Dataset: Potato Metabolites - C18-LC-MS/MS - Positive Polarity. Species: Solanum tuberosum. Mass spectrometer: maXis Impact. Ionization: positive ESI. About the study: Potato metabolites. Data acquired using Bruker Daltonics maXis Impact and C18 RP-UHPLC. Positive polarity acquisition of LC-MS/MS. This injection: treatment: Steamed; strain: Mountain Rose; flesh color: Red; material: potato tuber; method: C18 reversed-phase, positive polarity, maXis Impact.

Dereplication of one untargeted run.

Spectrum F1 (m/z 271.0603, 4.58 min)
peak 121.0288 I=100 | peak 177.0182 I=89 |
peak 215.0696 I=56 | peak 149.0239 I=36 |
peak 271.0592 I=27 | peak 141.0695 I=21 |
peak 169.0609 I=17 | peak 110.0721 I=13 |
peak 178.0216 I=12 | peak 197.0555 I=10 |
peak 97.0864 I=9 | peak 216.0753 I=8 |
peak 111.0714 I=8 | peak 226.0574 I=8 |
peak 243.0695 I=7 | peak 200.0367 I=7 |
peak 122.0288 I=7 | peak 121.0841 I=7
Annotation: Ion formula C15H11O5+; adduct and structure open. Possibly formed in the source.
Annotated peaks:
  121.0288 C7H5O2+
  141.0695 C11H9+
  149.0239 C8H5O3+
  177.0182 C9H5O4+ loss of C6H6O
  215.0696 C13H11O3+ loss of C2O2
  271.0592 C15H11O5+ (precursor)

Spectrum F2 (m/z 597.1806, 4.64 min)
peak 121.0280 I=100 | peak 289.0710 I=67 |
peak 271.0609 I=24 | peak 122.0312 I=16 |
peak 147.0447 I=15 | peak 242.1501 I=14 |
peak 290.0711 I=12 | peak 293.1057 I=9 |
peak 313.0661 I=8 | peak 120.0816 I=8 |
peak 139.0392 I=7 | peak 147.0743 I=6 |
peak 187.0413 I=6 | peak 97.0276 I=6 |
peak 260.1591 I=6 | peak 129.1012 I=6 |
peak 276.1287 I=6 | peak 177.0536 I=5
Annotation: Ion C27H33O15+, likely [M+H]+ of C27H32O15; structure open.
Annotated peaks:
  97.0276 C5H5O2+
  121.0280 C7H5O2+
  139.0392 C7H7O3+
  147.0447 C9H7O2+
  177.0536 C10H9O3+
  271.0609 C15H11O5+
  289.0710 C15H13O6+

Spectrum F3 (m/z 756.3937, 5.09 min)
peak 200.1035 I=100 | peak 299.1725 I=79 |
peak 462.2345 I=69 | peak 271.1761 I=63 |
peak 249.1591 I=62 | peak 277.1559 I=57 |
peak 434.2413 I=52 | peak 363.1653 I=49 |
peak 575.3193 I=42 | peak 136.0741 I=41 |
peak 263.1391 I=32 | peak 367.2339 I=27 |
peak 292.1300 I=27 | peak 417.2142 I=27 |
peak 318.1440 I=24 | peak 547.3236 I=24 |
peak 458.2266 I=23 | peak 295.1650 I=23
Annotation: Ion C37H54N7O10+, likely [M+H]+ of C37H53N7O10; structure open. Class: Carboxylic acids and derivatives.
Annotated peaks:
  200.1035 C8H14N3O3+
  249.1591 C14H21N2O2+
  263.1391 C14H19N2O3+
  271.1761 C12H23N4O3+
  277.1559 C15H21N2O3+

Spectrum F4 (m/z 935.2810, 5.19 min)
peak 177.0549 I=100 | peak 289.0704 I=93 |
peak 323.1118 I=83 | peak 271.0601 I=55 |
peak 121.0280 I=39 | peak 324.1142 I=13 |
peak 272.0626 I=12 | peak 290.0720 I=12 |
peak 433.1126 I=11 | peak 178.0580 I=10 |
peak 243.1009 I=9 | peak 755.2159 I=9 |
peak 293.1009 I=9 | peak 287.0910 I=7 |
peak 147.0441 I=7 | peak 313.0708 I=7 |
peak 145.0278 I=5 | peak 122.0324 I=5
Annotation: Ion C43H51O23+, likely [M+H]+ of C43H50O23; structure open.
Annotated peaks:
  121.0280 C7H5O2+
  145.0278 C9H5O2+
  147.0441 C9H7O2+
  177.0549 C10H9O3+
  243.1009 C15H15O3+
  271.0601 C15H11O5+
  287.0910 C16H15O5+
  289.0704 C15H13O6+
  293.1009 C15H17O6+
  313.0708 C17H13O6+
  323.1118 C16H19O7+
  433.1126 C21H21O10+
  755.2159 C37H39O17+
Possible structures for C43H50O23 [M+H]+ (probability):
  COc1cc(C=CC(=O)OC2C(C)OC(OCC3OC(OC4=C(c5ccc(O)c(O)c5)OC5=CC(O)C=C(OC6OC(CO)C(O)C(O)C6O)C5=C4)C(O)C(O)C3O)C(O)C2O)ccc1O (in silico) 0.16
  something else 0.84

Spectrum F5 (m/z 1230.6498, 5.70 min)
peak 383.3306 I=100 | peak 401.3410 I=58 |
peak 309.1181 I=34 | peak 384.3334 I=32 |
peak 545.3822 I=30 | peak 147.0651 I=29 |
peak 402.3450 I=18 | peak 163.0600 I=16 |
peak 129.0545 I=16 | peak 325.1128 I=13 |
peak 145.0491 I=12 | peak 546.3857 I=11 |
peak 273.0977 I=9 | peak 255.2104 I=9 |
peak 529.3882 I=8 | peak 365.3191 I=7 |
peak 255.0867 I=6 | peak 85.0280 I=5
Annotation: Ion C57H100NO27+, likely [M+NH4]+ of C57H96O27; structure open.
Annotated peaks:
  85.0280 C4H5O2+
  129.0545 C6H9O3+
  145.0491 C6H9O4+
  147.0651 C6H11O4+
  163.0600 C6H11O5+
  255.0867 C12H15O6+
  255.2104 C19H27+
  273.0977 C12H17O7+
  309.1181 C12H21O9+
  325.1128 C12H21O10+
  365.3191 C27H41+
  383.3306 C27H43O+
  401.3410 C27H45O2+

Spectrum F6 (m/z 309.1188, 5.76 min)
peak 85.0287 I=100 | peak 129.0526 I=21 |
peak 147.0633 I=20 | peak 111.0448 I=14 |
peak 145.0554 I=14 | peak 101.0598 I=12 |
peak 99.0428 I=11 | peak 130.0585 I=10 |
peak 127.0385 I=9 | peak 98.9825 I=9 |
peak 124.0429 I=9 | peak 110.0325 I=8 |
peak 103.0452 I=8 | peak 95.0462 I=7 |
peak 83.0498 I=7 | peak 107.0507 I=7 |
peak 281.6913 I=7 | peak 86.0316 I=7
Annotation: Ion formula C12H21O9+; adduct and structure open.
Annotated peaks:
  83.0498 C5H7O+
  85.0287 C4H5O2+
  101.0598 C5H9O2+
  111.0448 C6H7O2+
  127.0385 C6H7O3+
Possible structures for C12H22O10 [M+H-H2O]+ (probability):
  Neohesperidose, CC1OC(OC2C(O)OC(CO)C(O)C2O)C(O)C(O)C1O 0.25
  something else 0.75

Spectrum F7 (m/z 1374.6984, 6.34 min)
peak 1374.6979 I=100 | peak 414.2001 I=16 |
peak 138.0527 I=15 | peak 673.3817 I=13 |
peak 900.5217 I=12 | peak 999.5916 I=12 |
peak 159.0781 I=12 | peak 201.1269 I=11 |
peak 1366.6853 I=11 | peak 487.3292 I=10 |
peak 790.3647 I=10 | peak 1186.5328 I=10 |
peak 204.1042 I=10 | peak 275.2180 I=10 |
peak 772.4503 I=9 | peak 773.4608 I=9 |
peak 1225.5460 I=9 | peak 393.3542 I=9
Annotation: No confident match or formula.

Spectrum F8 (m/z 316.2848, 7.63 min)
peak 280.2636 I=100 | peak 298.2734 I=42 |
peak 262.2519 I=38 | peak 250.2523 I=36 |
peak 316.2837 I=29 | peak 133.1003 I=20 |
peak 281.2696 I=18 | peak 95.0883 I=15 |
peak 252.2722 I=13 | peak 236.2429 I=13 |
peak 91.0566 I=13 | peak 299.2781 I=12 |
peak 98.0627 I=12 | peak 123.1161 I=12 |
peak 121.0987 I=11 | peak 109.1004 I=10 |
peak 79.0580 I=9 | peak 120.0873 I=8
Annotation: Ion formula C18H38NO3+; adduct and structure open.
Annotated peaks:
  109.1004 C8H13+
  123.1161 C9H15+
  133.1003 C10H13+
  250.2523 C17H32N+ loss of CH6O3
  262.2519 C18H32N+ loss of 3 H2O
  280.2636 C18H34NO+ loss of 2 H2O
  298.2734 C18H36NO2+ loss of H2O
  316.2837 C18H38NO3+ (precursor)

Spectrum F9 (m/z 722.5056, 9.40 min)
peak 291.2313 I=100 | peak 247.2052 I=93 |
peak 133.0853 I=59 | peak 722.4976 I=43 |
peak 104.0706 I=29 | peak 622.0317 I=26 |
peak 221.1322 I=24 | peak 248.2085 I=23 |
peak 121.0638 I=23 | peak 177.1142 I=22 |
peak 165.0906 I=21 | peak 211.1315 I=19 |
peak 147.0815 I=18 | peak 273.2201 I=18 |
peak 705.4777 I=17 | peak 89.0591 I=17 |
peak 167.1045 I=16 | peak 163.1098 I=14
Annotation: Ion formula C37H72NO12+; adduct and structure open.
Annotated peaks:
  89.0591 C4H9O2+
  121.0638 C8H9O+
  133.0853 C6H13O3+
  147.0815 C10H11O+
  165.0906 C10H13O2+
  177.1142 C11H15NO+•
  211.1315 C12H19O3+
  221.1322 C17H17+
  247.2052 C17H27O+
  273.2201 C19H29O+
  291.2313 C19H31O2+
  705.4777 C37H69O12+ loss of NH3
  722.4976 C37H72NO12+ (precursor)

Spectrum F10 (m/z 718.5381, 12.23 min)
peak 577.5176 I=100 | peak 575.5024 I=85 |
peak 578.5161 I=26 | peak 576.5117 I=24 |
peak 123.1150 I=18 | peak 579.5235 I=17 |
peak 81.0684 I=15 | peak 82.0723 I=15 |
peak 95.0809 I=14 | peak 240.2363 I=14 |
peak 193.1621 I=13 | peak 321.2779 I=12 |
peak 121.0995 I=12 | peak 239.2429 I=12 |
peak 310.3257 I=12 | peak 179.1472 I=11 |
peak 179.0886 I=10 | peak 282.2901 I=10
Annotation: [M+H]+ of PE 34:1, C39H76NO8P (rule-based lipid annotation).
Annotated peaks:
  321.2779 C21H37O2+
  575.5024 C37H67O4+
  576.5117 C33H71NO4P+
  577.5176 C37H69O4+
  578.5161 C36H68NO4+
